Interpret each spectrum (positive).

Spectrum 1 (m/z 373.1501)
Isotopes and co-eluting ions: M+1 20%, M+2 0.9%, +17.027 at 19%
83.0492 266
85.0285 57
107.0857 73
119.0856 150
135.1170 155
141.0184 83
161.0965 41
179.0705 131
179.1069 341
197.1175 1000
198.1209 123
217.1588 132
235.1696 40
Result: C17H25O9+; most likely C17H24O9 as [M+H]+. No structure assigned. Confidence 0.94. RT 353 s. Collision energy 35.
Fragment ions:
217.1588 = C15H21O+
197.1175 = C11H17O3+
179.1069 = C11H15O2+
179.0705 = C10H11O3+
161.0965 = C11H13O+
141.0184 = C6H5O4+
135.1170 = C10H15+
119.0856 = C9H11+
107.0857 = C8H11+
85.0285 = C4H5O2+
83.0492 = C5H7O+
Chance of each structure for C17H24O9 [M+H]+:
0.18 CC1(C)CC(OC2OC(C(=O)O)C(O)C(O)C2O)CC2(C)OC(=O)C=C12 (in silico)
0.82 not listed

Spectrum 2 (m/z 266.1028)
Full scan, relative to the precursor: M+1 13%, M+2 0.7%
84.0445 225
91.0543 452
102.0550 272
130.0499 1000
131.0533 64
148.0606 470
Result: N-Phenylacetylglutamic acid, C13H15NO5, [M+H]+, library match (level 2). SMILES O=C(O)CCC(NC(=O)Cc1ccccc1)C(=O)O. Compound class: Organic acids and derivatives > Carboxylic acids and derivatives. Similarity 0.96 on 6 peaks. RT 357 s. Collision energy 35.
Fragment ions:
148.0606 = C5H10NO4+ from *NC(CCC(=O)O)C(=O)O
130.0499 = C5H8NO3+
102.0550 = C4H8NO2+
91.0543 = C7H7+ benzyl/tropylium
84.0445 = C4H6NO+

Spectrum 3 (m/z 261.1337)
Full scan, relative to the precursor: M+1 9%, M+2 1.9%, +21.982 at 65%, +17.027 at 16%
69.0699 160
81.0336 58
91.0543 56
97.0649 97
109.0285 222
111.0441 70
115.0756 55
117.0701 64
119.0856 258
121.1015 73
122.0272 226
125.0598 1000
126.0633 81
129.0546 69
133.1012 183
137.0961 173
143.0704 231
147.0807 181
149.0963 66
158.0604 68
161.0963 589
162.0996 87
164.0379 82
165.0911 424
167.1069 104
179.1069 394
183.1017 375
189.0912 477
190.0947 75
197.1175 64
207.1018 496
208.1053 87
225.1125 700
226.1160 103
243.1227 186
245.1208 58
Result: C12H21O6+; most likely C12H20O6 as [M+H]+. No structure assigned. Confidence 0.95. RT 355 s. Collision energy 35.
Fragment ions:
243.1227 = C12H19O5+
225.1125 = C12H17O4+
207.1018 = C12H15O3+
197.1175 = C11H17O3+
189.0912 = C12H13O2+
183.1017 = C10H15O3+
179.1069 = C11H15O2+
167.1069 = C10H15O2+
165.0911 = C10H13O2+
161.0963 = C11H13O+
149.0963 = C10H13O+
147.0807 = C10H11O+
143.0704 = C7H11O3+
137.0961 = C9H13O+
133.1012 = C10H13+
129.0546 = C6H9O3+
125.0598 = C7H9O2+
121.1015 = C9H13+
119.0856 = C9H11+
117.0701 = C9H9+
115.0756 = C6H11O2+
111.0441 = C6H7O2+
109.0285 = C6H5O2+
97.0649 = C6H9O+
91.0543 = C7H7+
81.0336 = C5H5O+
69.0699 = C5H9+

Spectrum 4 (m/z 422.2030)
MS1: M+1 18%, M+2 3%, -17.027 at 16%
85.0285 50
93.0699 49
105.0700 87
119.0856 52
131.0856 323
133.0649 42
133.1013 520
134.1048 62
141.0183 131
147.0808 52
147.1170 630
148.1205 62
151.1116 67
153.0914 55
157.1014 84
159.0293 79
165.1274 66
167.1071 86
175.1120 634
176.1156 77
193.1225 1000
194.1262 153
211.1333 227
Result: C18H32NO10+; most likely C18H28O10 as [M+NH4]+. No structure assigned. Confidence 0.97. RT 346 s. Collision energy 35.
Fragment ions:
211.1333 = C12H19O3+
193.1225 = C12H17O2+
175.1120 = C12H15O+
167.1071 = C10H15O2+
165.1274 = C11H17O+
159.0293 = C6H7O5+
157.1014 = C12H13+
153.0914 = C9H13O2+
151.1116 = C10H15O+
147.1170 = C11H15+
147.0808 = C10H11O+
141.0183 = C6H5O4+
133.1013 = C10H13+
133.0649 = C9H9O+
131.0856 = C10H11+
119.0856 = C9H11+
105.0700 = C8H9+
93.0699 = C7H9+
85.0285 = C4H5O2+

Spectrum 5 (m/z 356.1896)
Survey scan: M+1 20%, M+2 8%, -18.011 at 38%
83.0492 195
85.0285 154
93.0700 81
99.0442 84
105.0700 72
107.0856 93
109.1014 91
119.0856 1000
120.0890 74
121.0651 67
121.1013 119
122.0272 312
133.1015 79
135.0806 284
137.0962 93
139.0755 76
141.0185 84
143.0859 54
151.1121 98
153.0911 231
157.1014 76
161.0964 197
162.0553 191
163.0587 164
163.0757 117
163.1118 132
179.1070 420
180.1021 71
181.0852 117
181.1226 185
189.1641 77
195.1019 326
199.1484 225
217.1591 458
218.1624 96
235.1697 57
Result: Formula only (level 4): C18H29NO4S, [M+H]+. RT 362 s. Collision energy 35.
Fragment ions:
235.1697 = C15H23O2+
217.1591 = C15H21O+
199.1484 = C15H19+
195.1019 = C11H15O3+
189.1641 = C14H21+
181.1226 = C11H17O2+
181.0852 = C10H13O3+
180.1021 = C10H14NO2+
179.1070 = C11H15O2+
163.1118 = C11H15O+
163.0757 = C10H11O2+
162.0553 = C9H8NO2+
161.0964 = C11H13O+
157.1014 = C12H13+
153.0911 = C9H13O2+
151.1121 = C10H15O+
143.0859 = C11H11+
141.0185 = C6H5O4+
139.0755 = C8H11O2+
137.0962 = C9H13O+
135.0806 = C9H11O+
133.1015 = C10H13+
122.0272 = C3H8NO2S+
121.1013 = C9H13+
121.0651 = C8H9O+
119.0856 = C9H11+
109.1014 = C8H13+
107.0856 = C8H11+
105.0700 = C8H9+
99.0442 = C5H7O2+
93.0700 = C7H9+
85.0285 = C4H5O2+
83.0492 = C5H7O+

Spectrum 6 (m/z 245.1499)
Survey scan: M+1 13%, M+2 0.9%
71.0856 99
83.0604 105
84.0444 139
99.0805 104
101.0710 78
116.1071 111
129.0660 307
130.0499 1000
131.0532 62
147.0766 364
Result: Level 2: C11H20N2O4 | [M+H]+ | CCCCCC(=O)NC(CCC(N)=O)C(=O)O. RT 349 s. Collision energy 35.
Fragment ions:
147.0766 = C5H11N2O3+ from *NC(CCC(N)=O)C(=O)O
130.0499 = C5H8NO3+ from *C(CCC(N)=O)C(=O)O
129.0660 = C5H9N2O2+
116.1071 = C6H14NO+ from *NC(=O)CCCCC
101.0710 = C4H9N2O+
99.0805 = C6H11O+ from *C(=O)CCCCC
84.0444 = C4H6NO+
83.0604 = C4H7N2+
71.0856 = C5H11+ from *CCCCC

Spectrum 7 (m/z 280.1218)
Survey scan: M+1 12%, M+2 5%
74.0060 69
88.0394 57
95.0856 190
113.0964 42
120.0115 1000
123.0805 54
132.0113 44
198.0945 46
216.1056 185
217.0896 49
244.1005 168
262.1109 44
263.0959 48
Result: C11H22NO5S+; most likely C11H21NO5S as [M+H]+. No structure assigned. Likely class: Carboxylic acids and derivatives. Confidence 0.98. RT 351 s. Collision energy 35.
Fragment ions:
263.0959 = C11H19O5S+
262.1109 = C11H20NO4S+
244.1005 = C11H18NO3S+
217.0896 = C10H17O3S+
216.1056 = C10H18NO2S+
198.0945 = C10H16NOS+
132.0113 = C4H6NO2S+
123.0805 = C8H11O+
120.0115 = C3H6NO2S+
113.0964 = C7H13O+
95.0856 = C7H11+
88.0394 = C3H6NO2+
74.0060 = C2H4NS+
Chance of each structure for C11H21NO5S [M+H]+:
0.15 CCCCCC(O)C(SCC(N)C(=O)O)C(=O)O (in silico)
0.85 not listed

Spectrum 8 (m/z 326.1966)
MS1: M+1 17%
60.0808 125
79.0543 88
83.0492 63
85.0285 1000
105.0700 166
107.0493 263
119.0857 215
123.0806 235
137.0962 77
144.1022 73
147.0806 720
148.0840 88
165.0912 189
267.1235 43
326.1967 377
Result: Fragments are those of a acylcarnitine. Mass fits CAR 10:3;O, C17H27NO5, as [M+H]+. Only the carbons, unsaturation and extra oxygens of the chain are known. RT 354 s. Collision energy 35.
Fragment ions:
326.1967 = precursor
267.1235 = C14H19O5+
165.0912 = C10H13O2+
147.0806 = C10H11O+
144.1022 = C7H14NO2+
137.0962 = C9H13O+
123.0806 = C8H11O+
119.0857 = C9H11+
107.0493 = C7H7O+
105.0700 = C8H9+
85.0285 = C4H5O2+
83.0492 = C5H7O+
79.0543 = C6H7+
60.0808 = C3H10N+

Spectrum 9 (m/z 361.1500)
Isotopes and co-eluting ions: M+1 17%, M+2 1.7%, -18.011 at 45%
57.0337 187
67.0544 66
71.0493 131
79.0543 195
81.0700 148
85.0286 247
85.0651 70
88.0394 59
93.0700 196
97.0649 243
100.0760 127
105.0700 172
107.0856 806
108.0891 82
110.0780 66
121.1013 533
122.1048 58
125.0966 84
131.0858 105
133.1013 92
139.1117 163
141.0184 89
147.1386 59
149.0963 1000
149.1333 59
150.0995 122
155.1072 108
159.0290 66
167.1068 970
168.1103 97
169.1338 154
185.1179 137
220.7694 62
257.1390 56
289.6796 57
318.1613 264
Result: Tentative composition C16H25O9+. Confidence 0.77. RT 345 s. Collision energy 35.
Fragment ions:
257.1390 = C13H21O5+
185.1179 = C10H17O3+
167.1068 = C10H15O2+
159.0290 = C6H7O5+
155.1072 = C9H15O2+
149.1333 = C11H17+
149.0963 = C10H13O+
147.1386 = C8H19O2+
141.0184 = C6H5O4+
139.1117 = C9H15O+
133.1013 = C10H13+
131.0858 = C10H11+
125.0966 = C8H13O+
121.1013 = C9H13+
107.0856 = C8H11+
105.0700 = C8H9+
97.0649 = C6H9O+
93.0700 = C7H9+
85.0651 = C5H9O+
85.0286 = C4H5O2+
81.0700 = C6H9+
79.0543 = C6H7+
71.0493 = C4H7O+
67.0544 = C5H7+
57.0337 = C3H5O+

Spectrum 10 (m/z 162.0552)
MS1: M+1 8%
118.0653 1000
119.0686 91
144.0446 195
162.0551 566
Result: Composition C9H8NO2+; not identified further. Likely class: Indoles and derivatives. Confidence 1.00. RT 362 s. Collision energy 35.
Fragment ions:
162.0551 = precursor
144.0446 = C9H6NO+
118.0653 = C8H8N+

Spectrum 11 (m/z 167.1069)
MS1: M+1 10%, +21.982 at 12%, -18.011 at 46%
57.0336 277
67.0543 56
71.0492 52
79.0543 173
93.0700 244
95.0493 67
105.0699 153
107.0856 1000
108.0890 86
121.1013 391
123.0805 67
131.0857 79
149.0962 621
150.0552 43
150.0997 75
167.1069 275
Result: Composition C10H15O2+; not identified further. Possibly formed in the source. Confidence 1.00. RT 354 s. Collision energy 35.
Fragment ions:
167.1069 = precursor
149.0962 = C10H13O+
131.0857 = C10H11+
123.0805 = C8H11O+
121.1013 = C9H13+
107.0856 = C8H11+
105.0699 = C8H9+
95.0493 = C6H7O+
93.0700 = C7H9+
79.0543 = C6H7+
71.0492 = C4H7O+
67.0543 = C5H7+
57.0336 = C3H5O+

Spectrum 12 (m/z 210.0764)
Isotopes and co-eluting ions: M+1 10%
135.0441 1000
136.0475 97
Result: Composition C10H12NO4+; not identified further. Confidence 1.00. RT 348 s. Collision energy 35.
Fragment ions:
135.0441 = C8H7O2+

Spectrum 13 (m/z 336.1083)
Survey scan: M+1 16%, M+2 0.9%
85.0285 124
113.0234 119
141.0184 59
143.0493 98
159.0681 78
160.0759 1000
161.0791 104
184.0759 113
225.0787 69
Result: Composition C16H18NO7+; not identified further. Likely class: Organooxygen compounds. Confidence 1.00. RT 349 s. Collision energy 35.
Fragment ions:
184.0759 = C12H10NO+
160.0759 = C10H10NO+
143.0493 = C10H7O+
141.0184 = C6H5O4+
113.0234 = C5H5O3+
85.0285 = C4H5O2+

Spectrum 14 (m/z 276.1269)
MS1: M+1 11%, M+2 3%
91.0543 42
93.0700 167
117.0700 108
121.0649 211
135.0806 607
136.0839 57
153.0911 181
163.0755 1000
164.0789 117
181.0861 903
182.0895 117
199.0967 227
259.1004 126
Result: Composition C12H22NO4S+; not identified further. Confidence 0.99. RT 344 s. Collision energy 35.
Fragment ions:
259.1004 = C12H19O4S+
199.0967 = C10H15O4+
181.0861 = C10H13O3+
163.0755 = C10H11O2+
153.0911 = C9H13O2+
135.0806 = C9H11O+
121.0649 = C8H9O+
117.0700 = C9H9+
93.0700 = C7H9+
91.0543 = C7H7+

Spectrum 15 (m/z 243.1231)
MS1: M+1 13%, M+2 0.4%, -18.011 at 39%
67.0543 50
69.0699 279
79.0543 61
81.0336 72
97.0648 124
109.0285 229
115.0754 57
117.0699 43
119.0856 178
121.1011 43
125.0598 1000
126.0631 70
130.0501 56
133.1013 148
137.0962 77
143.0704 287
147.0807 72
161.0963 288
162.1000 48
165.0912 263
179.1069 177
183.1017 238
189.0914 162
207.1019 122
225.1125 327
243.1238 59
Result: Composition C12H19O5+; not identified further. Confidence 1.00. RT 354 s. Collision energy 35.
Fragment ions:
243.1238 = precursor
225.1125 = C12H17O4+
207.1019 = C12H15O3+
189.0914 = C12H13O2+
183.1017 = C10H15O3+
179.1069 = C11H15O2+
165.0912 = C10H13O2+
161.0963 = C11H13O+
147.0807 = C10H11O+
143.0704 = C7H11O3+
137.0962 = C9H13O+
133.1013 = C10H13+
125.0598 = C7H9O2+
121.1011 = C9H13+
119.0856 = C9H11+
117.0699 = C9H9+
115.0754 = C6H11O2+
109.0285 = C6H5O2+
97.0648 = C6H9O+
81.0336 = C5H5O+
79.0543 = C6H7+
69.0699 = C5H9+
67.0543 = C5H7+

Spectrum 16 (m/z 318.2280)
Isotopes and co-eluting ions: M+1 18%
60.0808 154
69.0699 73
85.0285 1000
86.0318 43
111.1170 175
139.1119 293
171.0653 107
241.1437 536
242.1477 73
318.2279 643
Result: CAR 9:0;O, C16H31NO5, [M+H]+; acylcarnitine by its class-specific fragments. RT 348 s. Collision energy 35.
Fragment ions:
318.2279 = precursor
241.1437 = C13H21O4+
171.0653 = C8H11O4+
139.1119 = C9H15O+
111.1170 = C8H15+
85.0285 = C4H5O2+
69.0699 = C5H9+
60.0808 = C3H10N+

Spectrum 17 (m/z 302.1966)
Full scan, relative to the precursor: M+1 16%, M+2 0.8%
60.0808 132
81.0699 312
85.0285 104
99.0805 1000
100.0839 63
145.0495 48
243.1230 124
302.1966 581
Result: C15H28NO5+; most likely C15H27NO5 as [M+H]+. No structure assigned. Confidence 0.94. RT 348 s. Collision energy 35.
Fragment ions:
302.1966 = precursor
243.1230 = C12H19O5+
145.0495 = C6H9O4+
99.0805 = C6H11O+
85.0285 = C4H5O2+
81.0699 = C6H9+
60.0808 = C3H10N+
Chance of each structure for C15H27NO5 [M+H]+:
0.12 CC1CCCC(CC(=O)OC(CC(=O)[O-])C[N+](C)(C)C)O1 (in silico)
0.03 CCC1CCC(CC(=O)OC(CC(=O)[O-])C[N+](C)(C)C)O1 (in silico)
0.85 not listed

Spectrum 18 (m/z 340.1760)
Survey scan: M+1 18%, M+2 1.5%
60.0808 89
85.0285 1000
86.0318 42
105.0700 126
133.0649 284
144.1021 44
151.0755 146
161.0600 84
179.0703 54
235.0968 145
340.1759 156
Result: Composition C17H26NO6+; not identified further. Likely class: Fatty Acyls. Confidence 1.00. RT 349 s. Collision energy 35.
Fragment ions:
340.1759 = precursor
235.0968 = C13H15O4+
179.0703 = C10H11O3+
161.0600 = C10H9O2+
151.0755 = C9H11O2+
144.1021 = C7H14NO2+
133.0649 = C9H9O+
105.0700 = C8H9+
85.0285 = C4H5O2+
60.0808 = C3H10N+

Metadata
Mass spectrometer: Thermo Orbitrap Exploris 480
Run type: pooled QC
Sample: sample source: Solvent Mixture; chromatography: Reversed phase; ACQUITY UPLC HSS C18 (100 x 2.1mm,1.8um); material: Urine
Study: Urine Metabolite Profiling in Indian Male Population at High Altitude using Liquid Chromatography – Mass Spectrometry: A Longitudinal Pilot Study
